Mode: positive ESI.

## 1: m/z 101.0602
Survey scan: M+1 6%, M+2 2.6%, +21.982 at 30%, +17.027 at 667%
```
53.0395(3)
55.0552(100) (C4H7+ (loss of CH2O2))
56.0503(24)
56.9657(5)
57.0345(5) (C3H5O+ (loss of C2H4O))
59.0501(41) (C3H7O+ (loss of C2H2O))
60.9873(6)
74.0608(4)
74.0971(7)
78.9979(5)
83.0499(83) (C5H7O+ (loss of H2O))
84.0451(35)
97.0080(6)
101.0603(67) (C5H9O2+ precursor)
```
Likely formula C5H8O2 ([M+H]+, ion C5H9O2+). It comes off at 0.9 min. Collision energy 30.
Candidates for C5H8O2 [M+H]+, with the chance of each: 0.18 Acetylacetone, CC(=O)CC(C)=O; 0.10 4-Oxopentanal, CC(=O)CCC=O; 0.09 Glutaraldehyde, O=CCCCC=O; 0.63 none of these

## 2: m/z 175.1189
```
60.0565(36)
70.0660(100) (C4H8N+)
72.0817(4) (C4H10N+)
92.9009(8)
112.0872(7) (C5H10N3+ (loss of CH5NO2))
116.0709(31) (C5H10NO2+ (loss of CH5N3))
120.0811(11)
130.0979(14) (C5H12N3O+ (loss of CH3NO))
132.0811(7)
133.9271(14)
151.9380(3)
158.0930(11) (C6H12N3O2+ (loss of NH3))
164.9608(2)
175.1190(22) (C6H15N4O2+ precursor)
```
Arginine, C6H14N4O2, [M+H]+, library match (level 2). SMILES N=C(N)NCCCC(N)C(=O)O Isomers are not excluded. It comes off at 0.9 min. Collision energy 30.

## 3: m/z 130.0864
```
56.0503(3)
70.0660(9) (C4H8N+ (loss of C2H4O2))
72.0451(3)
72.0815(5) (C4H10N+ (loss of C2H2O2))
78.9978(3)
84.0451(100) (C4H6NO+ (loss of C2H6O))
84.0815(6) (C5H10N+ (loss of CH2O2))
85.0484(3)
88.0764(3)
89.9069(4)
97.0082(4)
98.9849(3)
114.0918(8)
130.0858(4) (C6H12NO2+ precursor)
```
The ion is C6H12NO2+. It comes off at 0.9 min. Collision energy 30.

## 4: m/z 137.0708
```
91.0552(1)
92.0501(3) (C6H6N+ (loss of CH3NO))
93.0708(1)
94.0406(2)
94.0656(14) (C6H8N+ (loss of HNCO))
110.0353(3)
119.0356(5)
124.8857(1)
137.0710(100) (C7H9N2O+ precursor)
```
The ion is C7H9N2O+. It comes off at 0.9 min. Collision energy 30.

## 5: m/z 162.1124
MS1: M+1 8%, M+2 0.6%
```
53.0394(2)
56.0502(4) (C3H6N+)
57.0343(1)
60.0817(36) (C3H10N+)
79.0552(2)
84.0451(20) (C4H6NO+ (loss of C3H10O2))
85.0291(26) (C4H5O2+ (loss of C3H11NO))
102.0918(17) (C5H12NO+ (loss of C2H4O2))
103.0395(54) (C4H7O3+ (loss of C3H9N))
116.0713(7) (C5H10NO2+ (loss of C2H6O))
130.0502(3)
133.0287(15)
135.0443(11)
162.1126(100) (C7H16NO3+ precursor)
```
The ion is C7H16NO3+. It comes off at 1.0 min. Collision energy 30.

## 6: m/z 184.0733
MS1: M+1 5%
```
50.0482(1)
60.0817(14) (C3H10N+ protonated trimethylamine)
71.0738(9)
72.9380(1)
86.0971(100) (C5H12N+ (loss of H3PO4))
98.9847(8) (H4O4P+ (loss of C5H11N))
104.1075(2) (C5H14NO+ choline)
125.0001(78) (C2H6O4P+ (loss of C3H9N))
164.9207(1)
164.9724(2)
184.0735(81) (C5H15NO4P+ precursor)
```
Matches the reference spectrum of Phosphocholine. Formula C5H15NO4P, ion [M]+, structure C[N+](C)(C)CCOP(=O)(O)O. It comes off at 1.0 min. Collision energy 30.

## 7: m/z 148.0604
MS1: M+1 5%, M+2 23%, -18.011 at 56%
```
56.0503(3) (C3H6N+ (loss of C2H4O4))
65.0392(2)
84.0451(100) (C4H6NO+ (loss of CH2O2 + H2O))
85.0291(2) (C4H5O2+ (loss of CH5NO2))
85.0485(2)
102.0555(16) (C4H8NO2+ (loss of CH2O2))
121.0288(7)
130.0499(11) (C5H8NO3+ (loss of H2O))
148.0602(2) (C5H10NO4+ precursor)
```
C5H9NO4, seen as [M+H]+. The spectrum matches glutamic acid, NC(CCC(=O)O)C(=O)O (MSI level 2). No standard was run, so an isomer is possible. It comes off at 1.0 min. Collision energy 30.

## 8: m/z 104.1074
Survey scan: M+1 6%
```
58.0660(2) (C3H8N+ (loss of C2H6O))
60.0816(28) (C3H10N+ (loss of C2H4O))
61.0113(1)
104.1075(100) (C5H14NO+ precursor)
```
The ion is C5H14NO+. It comes off at 1.0 min. Collision energy 30.

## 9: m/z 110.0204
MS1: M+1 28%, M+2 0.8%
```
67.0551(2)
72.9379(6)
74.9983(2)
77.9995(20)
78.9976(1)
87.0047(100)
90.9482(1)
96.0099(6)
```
No confident match or formula. It comes off at 1.0 min. Collision energy 30.

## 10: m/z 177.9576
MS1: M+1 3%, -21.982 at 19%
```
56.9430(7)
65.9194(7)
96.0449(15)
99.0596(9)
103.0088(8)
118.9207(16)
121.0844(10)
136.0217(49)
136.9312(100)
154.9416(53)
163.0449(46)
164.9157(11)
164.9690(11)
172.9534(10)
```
Unknown. It comes off at 1.0 min. Collision energy 30.

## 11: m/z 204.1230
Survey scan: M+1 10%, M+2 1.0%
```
60.0817(6) (C3H10N+)
85.0291(100) (C4H5O2+)
103.0014(3)
113.9639(4)
139.0556(3)
145.0489(4)
149.0236(33)
164.9061(3)
164.9701(6)
204.1229(6) (C9H18NO4+ precursor)
```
The ion is C9H18NO4+. It comes off at 1.0 min. Collision energy 30.
Candidates for C9H18NO4 [M]+, with the chance of each: 0.21 Acetylcarnitine, CC(=O)OC(CC(=O)O)C[N+](C)(C)C; 0.79 none of these

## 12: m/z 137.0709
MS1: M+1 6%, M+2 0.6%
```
78.0346(1)
79.9653(1)
92.0503(1) (C6H6N+ (loss of CH3NO))
93.0702(1)
94.0408(1)
94.0658(15) (C6H8N+ (loss of HNCO))
96.0455(1) (C5H6NO+ (loss of C2H3N))
108.0450(1) (C6H6NO+ (loss of CH3N))
110.0357(1)
110.0603(3) (C6H8NO+ (loss of HCN))
119.0357(1)
119.0496(1)
137.0711(100) (C7H9N2O+ precursor)
```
[M]+ of 1-Methylnicotinamide (C7H9N2O); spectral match. C[n+]1cccc(C(=N)O)c1. It comes off at 1.0 min. Collision energy 30.

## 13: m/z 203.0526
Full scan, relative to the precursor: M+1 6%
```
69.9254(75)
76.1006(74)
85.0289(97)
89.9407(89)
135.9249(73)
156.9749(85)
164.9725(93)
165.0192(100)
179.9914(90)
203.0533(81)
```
No annotation. It comes off at 1.0 min. Collision energy 30.

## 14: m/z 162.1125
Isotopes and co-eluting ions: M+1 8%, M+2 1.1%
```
53.0394(7) (C4H5+)
60.0816(36) (C3H10N+)
79.0551(8) (C6H7+ (loss of CH9NO3))
84.0451(6) (C4H6NO+ (loss of C3H10O2))
84.9604(14)
85.0292(24) (C4H5O2+ (loss of C3H11NO))
88.9690(6)
102.0919(16) (C5H12NO+ (loss of C2H4O2))
103.0395(56) (C4H7O3+ (loss of C3H9N))
120.0239(7)
128.9512(15)
133.0286(35)
135.0443(22)
162.1126(100) (C7H16NO3+ precursor)
```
The ion is C7H16NO3+. It comes off at 1.1 min. Collision energy 30.

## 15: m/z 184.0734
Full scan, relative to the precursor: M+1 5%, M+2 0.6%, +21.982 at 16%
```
60.0818(14) (C3H10N+ protonated trimethylamine)
71.0735(4)
72.9380(17)
84.9605(5)
86.0972(100) (C5H12N+ (loss of H3PO4))
98.9847(4) (H4O4P+ (loss of C5H11N))
101.9504(3)
113.9642(8)
114.0558(3)
114.9650(5)
119.9602(4)
125.0001(98) (C2H6O4P+ (loss of C3H9N))
164.9983(5)
184.0736(68) (C5H15NO4P+ precursor)
```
Phosphocholine, C5H14NO4P, [M+H]+, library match (level 2). SMILES C[N+](C)(C)CCOP(=O)([O-])O. It comes off at 1.1 min. Collision energy 30.

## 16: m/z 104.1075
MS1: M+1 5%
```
58.0660(2) (C3H8N+ dimethyliminium)
59.0737(1)
60.0817(25) (C3H10N+ protonated trimethylamine)
104.1075(100) (C5H14NO+ precursor)
```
[M]+ of C5H14NO: Choline, C[N+](C)(C)CCO. Class: Organonitrogen compounds. It comes off at 1.1 min. Collision energy 30.
Candidates for C5H14NO [M]+, with the chance of each: 0.93 Choline, C[N+](C)(C)CCO; 0.07 none of these

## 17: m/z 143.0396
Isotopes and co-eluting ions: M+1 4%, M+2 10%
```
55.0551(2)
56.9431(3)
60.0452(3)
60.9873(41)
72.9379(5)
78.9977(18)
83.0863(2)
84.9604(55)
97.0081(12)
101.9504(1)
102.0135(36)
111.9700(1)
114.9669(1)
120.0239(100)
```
No annotation. It comes off at 1.1 min. Collision energy 30.

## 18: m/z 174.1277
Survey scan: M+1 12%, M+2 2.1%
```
70.0658(9) (C4H8N+)
72.9379(5)
92.9009(16)
113.9643(6)
118.0656(15) (C8H8N+ (loss of C4H8))
132.0811(40) (C9H10N+ (loss of C3H6))
132.9585(8)
133.0079(14)
133.9270(18)
144.0812(8) (C10H10N+ (loss of C2H6))
145.0889(13) (C10H11N+•)
151.9379(8)
159.1044(12) (C11H13N+•)
174.1281(100) (C12H16N+ precursor)
```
The ion is C12H16N+. It comes off at 1.1 min. Collision energy 30.
Candidates for C12H15N [M+H]+, with the chance of each: 0.21 2,2,4-Trimethyl-1,2-dihydroquinoline, CC1=CC(C)(C)Nc2ccccc21; 0.79 none of these

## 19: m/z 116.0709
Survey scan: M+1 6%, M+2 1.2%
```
70.0660(100) (C4H8N+ pyrrolinium (proline/pyrrolidine immonium))
71.0692(2)
88.0763(1)
116.0711(17) (C5H10NO2+ precursor)
```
[M+H]+ of C5H9NO2: Proline, O=C(O)C1CCCN1. It comes off at 1.2 min. Collision energy 30.
Candidates for C5H9NO2 [M+H]+, with the chance of each: 0.91 Proline, O=C(O)C1CCCN1; 0.09 none of these

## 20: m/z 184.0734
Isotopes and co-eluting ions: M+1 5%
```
60.0817(12) (C3H10N+)
71.0738(4)
72.9378(12)
73.9383(5)
86.0971(100) (C5H12N+ (loss of H3PO4))
101.9502(10)
104.9076(5)
113.9641(26)
114.9662(7)
125.0002(77) (C2H6O4P+ (loss of C3H9N))
164.9660(6)
164.9774(7)
184.0738(78) (C5H15NO4P+ precursor)
```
The ion is C5H15NO4P+. It comes off at 1.2 min. Collision energy 30.

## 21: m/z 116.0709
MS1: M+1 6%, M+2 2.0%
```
56.9656(2)
70.0659(100) (C4H8N+ (loss of CH2O2))
72.9379(2)
88.0764(2)
116.0710(17) (C5H10NO2+ precursor)
```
The ion is C5H10NO2+. It comes off at 1.3 min. Collision energy 30.
Candidates for C5H9NO2 [M+H]+, with the chance of each: 0.34 Proline, O=C(O)C1CCCN1; 0.66 none of these

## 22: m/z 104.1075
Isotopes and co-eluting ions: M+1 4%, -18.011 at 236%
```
56.0503(1)
58.0659(1) (C3H8N+ dimethyliminium)
60.0817(25) (C3H10N+ protonated trimethylamine)
61.0115(3)
70.8960(1)
104.1076(100) (C5H14NO+ precursor)
```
[M]+ of C5H14NO: Choline, C[N+](C)(C)CCO. Class: Organonitrogen compounds. It comes off at 1.3 min. Collision energy 30.
Candidates for C5H14NO [M]+, with the chance of each: 0.91 Choline, C[N+](C)(C)CCO; 0.09 none of these

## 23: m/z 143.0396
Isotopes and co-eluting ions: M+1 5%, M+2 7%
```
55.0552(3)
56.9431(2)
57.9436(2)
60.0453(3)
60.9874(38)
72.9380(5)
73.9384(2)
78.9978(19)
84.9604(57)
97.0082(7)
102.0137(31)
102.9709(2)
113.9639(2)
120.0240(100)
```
Unassigned. It comes off at 1.4 min. Collision energy 30.

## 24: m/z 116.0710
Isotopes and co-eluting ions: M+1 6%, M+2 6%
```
56.9658(5)
69.0708(1)
70.0660(100) (C4H8N+ pyrrolinium (proline/pyrrolidine immonium))
72.9380(2)
88.0766(4)
116.0710(19) (C5H10NO2+ precursor)
```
[M+H]+ of C5H9NO2: Proline, O=C(O)C1CCCN1. It comes off at 1.4 min. Collision energy 30.
Candidates for C5H9NO2 [M+H]+, with the chance of each: 0.91 Proline, O=C(O)C1CCCN1; 0.09 none of these

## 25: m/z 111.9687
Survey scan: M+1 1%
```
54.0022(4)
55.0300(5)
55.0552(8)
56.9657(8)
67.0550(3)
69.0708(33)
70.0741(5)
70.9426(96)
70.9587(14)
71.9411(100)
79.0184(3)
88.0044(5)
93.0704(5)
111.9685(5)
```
Unassigned. It comes off at 1.5 min. Collision energy 30.

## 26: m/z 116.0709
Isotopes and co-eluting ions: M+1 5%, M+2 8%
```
56.9657(6)
70.0659(100) (C4H8N+ (loss of CH2O2))
72.9379(2)
88.0765(3)
116.0710(17) (C5H10NO2+ precursor)
```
The ion is C5H10NO2+. It comes off at 1.5 min. Collision energy 30.
Candidates for C5H9NO2 [M+H]+, with the chance of each: 0.34 Proline, O=C(O)C1CCCN1; 0.66 none of these

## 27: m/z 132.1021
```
69.0707(5) (C5H9+ (loss of CH5NO2))
72.9379(64)
73.0656(3)
86.0607(3)
86.0971(100) (C5H12N+ (loss of CH2O2))
87.1004(2)
90.0556(20) (C3H8NO2+ (loss of C3H6))
90.9040(5)
90.9484(3)
113.9641(21)
```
Likely formula C6H13NO2 ([M+H]+, ion C6H14NO2+). It comes off at 1.6 min. Collision energy 30.
Candidates for C6H13NO2 [M+H]+, with the chance of each: 0.32 Leucine, CC(C)CC(N)C(=O)O; 0.14 Isoleucine, CCC(C)C(N)C(=O)O; 0.54 none of these

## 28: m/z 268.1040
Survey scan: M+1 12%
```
136.0619(100) (C5H6N5+ protonated adenine)
137.0461(7) (C5H5N4O+)
137.0660(1)
164.9636(1)
165.0211(1)
169.0052(1)
195.1404(1)
268.1039(2) (C10H14N5O4+ precursor)
```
[M+H]+ of C10H13N5O4: Adenosine, Nc1ncnc2c1ncn2C1OC(CO)C(O)C1O. Class: Purine nucleosides. It comes off at 1.6 min. Collision energy 30.
Candidates for C10H13N5O4 [M+H]+, with the chance of each: 0.92 Adenosine, Nc1ncnc2c1ncn2C1OC(CO)C(O)C1O; 0.08 none of these

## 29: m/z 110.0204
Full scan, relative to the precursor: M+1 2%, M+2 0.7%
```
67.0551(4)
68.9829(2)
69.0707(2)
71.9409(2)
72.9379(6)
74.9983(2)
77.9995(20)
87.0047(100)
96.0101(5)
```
No annotation. It comes off at 1.6 min. Collision energy 30.

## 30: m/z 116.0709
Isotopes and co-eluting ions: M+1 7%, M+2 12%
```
56.9657(9)
70.0659(100) (C4H8N+ pyrrolinium (proline/pyrrolidine immonium))
71.0694(1)
72.9380(2)
74.9318(1)
75.0268(1)
88.0763(6) (C4H10NO+ (loss of CO))
116.0711(18) (C5H10NO2+ precursor)
```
[M+H]+ of C5H9NO2: Proline, O=C(O)C1CCCN1. It comes off at 1.7 min. Collision energy 30.
Candidates for C5H9NO2 [M+H]+, with the chance of each: 0.91 Proline, O=C(O)C1CCCN1; 0.09 none of these

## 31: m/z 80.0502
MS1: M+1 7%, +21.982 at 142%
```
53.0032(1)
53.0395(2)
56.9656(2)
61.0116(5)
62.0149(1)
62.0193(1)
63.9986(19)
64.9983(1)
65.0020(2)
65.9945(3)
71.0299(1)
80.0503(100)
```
Not annotated. It comes off at 1.7 min. Collision energy 30.

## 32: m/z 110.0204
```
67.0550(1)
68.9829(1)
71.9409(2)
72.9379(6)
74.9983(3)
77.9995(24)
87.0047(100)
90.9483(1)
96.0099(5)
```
Unknown. It comes off at 1.8 min. Collision energy 30.

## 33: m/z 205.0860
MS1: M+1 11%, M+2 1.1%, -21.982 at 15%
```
57.0708(16) (C4H9+)
121.0288(13) (C7H5O2+ (loss of C5H8O))
149.0235(100) (C8H5O3+ (loss of C4H8))
155.1268(2)
164.9664(3)
```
The ion is C12H13O3+. It comes off at 1.8 min. Collision energy 30.
Candidates for C12H14O4 [M+H-H2O]+, with the chance of each: 0.27 Diethyl phthalate, CCOC(=O)c1ccccc1C(=O)OCC; 0.05 Monobutyl phthalate, CCCCOC(=O)c1ccccc1C(=O)O; 0.68 none of these

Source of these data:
Organism or sample type: Homo sapiens
Instrument: Thermo Q Exactive Orbitrap
Sample: material: cultured cells; method: positive mode, reversed phase; treatment: normoxia (control); time: 24 h; strain: T24 bladder cancer cell line; chromatography: Reversed phase; Acquity UPLC HSS T3 (150 x 2.1mm,1.8um)
Dataset: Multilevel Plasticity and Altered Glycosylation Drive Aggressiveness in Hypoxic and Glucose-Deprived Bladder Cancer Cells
